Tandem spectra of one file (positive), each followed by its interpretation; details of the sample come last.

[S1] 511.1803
85.0289 29
137.0596 30
140.0468 29
151.0753 26
155.0703 37
163.0751 31
181.0494 999 C9H9O4+
182.0528 110
199.0598 37
259.0961 40
267.1562 113
277.1065 20
325.0914 27
343.1027 22
Annotation: The ion is C24H31O12+. Class: Tannins. Confidence 0.96. RT = 2.6 min

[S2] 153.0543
79.0548 91 C6H7+ (C2H2O3 lost)
81.0340 35
81.0704 71 C6H9+ (C2O3 lost)
83.0497 35
91.0547 39
93.0703 207
95.0495 999 C6H7O+ (C2H2O2 lost)
95.0859 47
96.0528 68
97.0651 48 C6H9O+ (C2O2 lost)
99.0444 29
107.0495 27
107.0858 171
109.0650 81 C7H9O+ (CO2 lost)
109.1014 45
110.0365 112 C6H6O2+•
111.0445 97 C6H7O2+ (C2H2O lost)
111.0807 112
113.9639 48
124.0838 22
125.0598 347 C7H9O2+ (CO lost)
125.0961 49
126.0631 25
135.0804 188
136.0840 24
137.0596 23
139.0389 201 C7H7O3+ (CH2 lost)
153.0545 204 C8H9O3+ precursor
Annotation: The ion is C8H9O3+. May be an in-source fragment. Confidence 1.00. RT = 1.8 min

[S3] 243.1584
81.0704 333 C6H9+
85.0653 302 C5H9O+
93.0703 381 C7H9+
95.0495 228
95.0859 441 C7H11+
97.0651 520 C6H9O+
99.0444 255 C5H7O2+
99.0808 373 C6H11O+
107.0858 318 C8H11+
109.0650 404 C7H9O+
111.0807 325 C7H11O+
113.0599 377 C6H9O2+
119.0857 295
121.0649 361 C8H9O+
121.1013 583
123.0805 412
125.0962 413
135.1168 261 C10H15+
139.1117 292 C9H15O+
145.1011 231 C11H13+ (C2H10O4 lost)
149.0960 208
163.1116 301 C11H15O+ (C2H8O3 lost)
165.1274 206
183.1379 337
189.1300 271
207.1378 999 C13H19O2+ (2 H2O lost)
225.1481 379 C13H21O3+ (H2O lost)
227.1272 286
Annotation: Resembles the [M+H]+ spectrum of 5-Dodecanolide (CCCCCCCC1CCCC(=O)O1, m/z 199.1693); the precursor differs by +CO2. 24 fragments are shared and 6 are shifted. Ion C13H23O4+, neutral C13H22O4. The scaffold is a hypothesis. RT = 2.9 min

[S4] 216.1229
81.0705 185 C6H9+
83.0504 144
86.0613 144
93.0702 290 C7H9+
95.0496 340 C6H7O+
95.0868 116
97.0652 198 C6H9O+
99.0444 665 C5H7O2+
101.0600 219 C5H9O2+
107.0858 268 C8H11+
109.0662 218
111.0453 105
111.0806 294 C7H11O+
113.0612 269
123.0816 145
125.0962 255
135.0803 389
137.0976 110
139.0752 292 C8H11O2+ (C2H7NO2 lost)
153.0930 389
155.0721 135
163.0753 233 C10H11O2+ (2 H2O + NH3 lost)
181.0856 999 C10H13O3+ (H2O + NH3 lost)
181.1246 159
182.0918 100
183.1041 121
194.9430 489
199.0961 220 C10H15O4+ (NH3 lost)
Annotation: Ion C10H18NO4+, likely [M+NH4]+ of C10H14O4; structure open. Confidence 0.99. RT = 1.2 min.
Possible structures for C10H14O4 [M+NH4]+ (probability): 11% 1-(2-methyl-5-oxooxolan-2-yl)pentane-1,4-dione, CC(=O)CCC(=O)C1(C)CCC(=O)O1 | 5% CC1C2OC3(C)CC(=O)C1CC3(O)O2 | 84% none of these

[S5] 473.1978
85.0290 174 C4H5O2+
95.0506 60
97.0300 47
99.0446 70 C5H7O2+
103.0393 145 C4H7O3+
109.0664 52
123.0458 52
123.0804 53
125.0976 44
127.0390 143 C6H7O3+
135.0819 40
137.0615 86
145.0495 154 C6H9O4+
149.0980 47
151.0388 89 C8H7O3+
151.0772 42
163.0621 48
163.0775 53
167.0709 62 C9H11O3+
173.0621 45
181.0494 247 C9H9O4+
203.0522 97 C6H12NaO6+
215.0731 49
249.1458 94 C13H22NaO3+
257.1181 57 C16H17O3+
311.1465 392 C14H24NaO6+
312.1490 64
473.1979 999 C20H34NaO11+ precursor
Annotation: Ion C20H34NaO11+, likely [M+Na]+ of C20H34O11; structure open. Confidence 0.98. RT = 2.6 min

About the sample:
Source given for the study: drinking fountain
MS platform: Q Exactive
Preparation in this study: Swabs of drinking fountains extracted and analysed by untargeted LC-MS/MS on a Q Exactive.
Material: drinking fountain swab
Setting: public drinking fountain
Dataset: Wide MS Course Human Habitat Group 5
